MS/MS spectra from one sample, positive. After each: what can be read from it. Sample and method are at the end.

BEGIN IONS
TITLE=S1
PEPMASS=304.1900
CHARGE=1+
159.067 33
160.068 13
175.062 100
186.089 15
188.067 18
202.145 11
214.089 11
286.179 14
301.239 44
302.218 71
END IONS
The ion is C18H26NO3+. Likely class: Quinolines and derivatives. Elutes at 303 s.
Fragment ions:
  286.179 = C18H24NO2+ (H2O lost)
  202.145 = C10H20NO3+
  186.089 = C12H12NO+

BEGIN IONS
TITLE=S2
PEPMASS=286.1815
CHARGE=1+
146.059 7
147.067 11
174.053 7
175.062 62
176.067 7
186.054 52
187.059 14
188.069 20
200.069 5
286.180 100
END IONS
C18H24NO2+; most likely C18H23NO2 as [M+H]+. No structure assigned. Likely class: Quinolines and derivatives. Elutes at 298 s.
Fragment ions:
  286.180 = C18H24NO2+ (precursor)
  200.069 = C12H10NO2+ (C6H14 lost)
  188.069 = C11H10NO2+ (C7H14 lost)
  186.054 = C11H8NO2+
  174.053 = C10H8NO2+
  146.059 = C9H8NO+
Ranked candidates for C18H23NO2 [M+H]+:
  1-hydroxy-2-(non-1-en-1-yl)quinolin-4-one, CCCCCCCC=Cc1cc(=O)c2ccccc2n1O 31%
  CCCCCCCC=Cc1[nH]c2ccccc2c(=O)c1O (in silico) 12%
  none of these 57%

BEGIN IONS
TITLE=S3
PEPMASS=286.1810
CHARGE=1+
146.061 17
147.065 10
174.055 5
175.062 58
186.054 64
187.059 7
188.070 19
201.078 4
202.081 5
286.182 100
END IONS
C18H24NO2+; most likely C18H23NO2 as [M+H]+. No structure assigned. Likely class: Quinolines and derivatives. Elutes at 307 s.
Fragment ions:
  286.182 = C18H24NO2+ (precursor)
  188.070 = C11H10NO2+ (C7H14 lost)
  186.054 = C11H8NO2+
  174.055 = C10H8NO2+
  146.061 = C9H8NO+
Ranked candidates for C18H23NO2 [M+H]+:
  1-hydroxy-2-(non-1-en-1-yl)quinolin-4-one, CCCCCCCC=Cc1cc(=O)c2ccccc2n1O 30%
  CCCCCCCC=Cc1[nH]c2ccccc2c(=O)c1O (in silico) 12%
  none of these 58%

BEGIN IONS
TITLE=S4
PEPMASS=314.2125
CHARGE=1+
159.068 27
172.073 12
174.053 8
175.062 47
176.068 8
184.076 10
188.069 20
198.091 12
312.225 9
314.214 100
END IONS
C20H28NO2+; most likely C20H27NO2 as [M+H]+. No structure assigned. Likely class: Quinolines and derivatives. Elutes at 302 s.
Fragment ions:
  314.214 = C20H28NO2+ (precursor)
  198.091 = C13H12NO+
  188.069 = C11H10NO2+
  184.076 = C12H10NO+
  174.053 = C10H8NO2+
Ranked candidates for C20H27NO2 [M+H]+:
  1-hydroxy-2-[(Z)-undec-4-enyl]quinolin-4-one, CCCCCCC=CCCCc1cc(=O)c2ccccc2n1O 30%
  none of these 70%

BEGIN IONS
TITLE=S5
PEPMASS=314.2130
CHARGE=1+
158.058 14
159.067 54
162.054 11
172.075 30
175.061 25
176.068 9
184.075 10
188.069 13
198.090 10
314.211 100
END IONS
C20H28NO2+; most likely C20H27NO2 as [M+H]+. No structure assigned. Likely class: Quinolines and derivatives. Elutes at 294 s.
Fragment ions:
  314.211 = C20H28NO2+ (precursor)
  198.090 = C13H12NO+
  188.069 = C11H10NO2+
  184.075 = C12H10NO+
  176.068 = C10H10NO2+
  172.075 = C11H10NO+
  162.054 = C9H8NO2+
  158.058 = C10H8NO+
Ranked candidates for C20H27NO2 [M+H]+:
  2-((Z)-undec-4'-enyl)-4-hydroxyquinoline N-oxide, CCCCCCC=CCCCc1cc(O)c2ccccc2[n+]1[O-] 30%
  none of these 70%

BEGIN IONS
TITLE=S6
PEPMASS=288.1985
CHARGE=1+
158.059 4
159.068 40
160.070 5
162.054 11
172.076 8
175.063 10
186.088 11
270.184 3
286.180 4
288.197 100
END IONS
The ion is C18H26NO2+. Likely class: Quinolines and derivatives. Elutes at 284 s.
Fragment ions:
  288.197 = C18H26NO2+ (precursor)
  270.184 = C18H24NO+ (H2O lost)
  172.076 = C11H10NO+
  162.054 = C9H8NO2+
  158.059 = C10H8NO+

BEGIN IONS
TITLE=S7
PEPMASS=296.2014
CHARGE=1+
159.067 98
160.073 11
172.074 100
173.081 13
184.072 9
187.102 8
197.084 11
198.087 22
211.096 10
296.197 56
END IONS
The ion is C20H26NO+. Likely class: Quinolines and derivatives. Elutes at 282 s.
Fragment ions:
  172.074 = C11H10NO+

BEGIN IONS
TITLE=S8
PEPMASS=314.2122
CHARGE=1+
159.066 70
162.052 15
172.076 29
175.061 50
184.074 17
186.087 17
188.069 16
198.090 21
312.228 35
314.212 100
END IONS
C20H28NO2+; most likely C20H27NO2 as [M+H]+. No structure assigned. Likely class: Quinolines and derivatives. Elutes at 307 s.
Fragment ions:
  314.212 = C20H28NO2+ (precursor)
  198.090 = C13H12NO+
  188.069 = C11H10NO2+
  184.074 = C12H10NO+
  172.076 = C11H10NO+
Ranked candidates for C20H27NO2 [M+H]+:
  1-hydroxy-2-[(Z)-undec-4-enyl]quinolin-4-one, CCCCCCC=CCCCc1cc(=O)c2ccccc2n1O 30%
  none of these 70%

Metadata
Source: Pseudomonas aeruginosa
Acquired on: microTOF LC
Run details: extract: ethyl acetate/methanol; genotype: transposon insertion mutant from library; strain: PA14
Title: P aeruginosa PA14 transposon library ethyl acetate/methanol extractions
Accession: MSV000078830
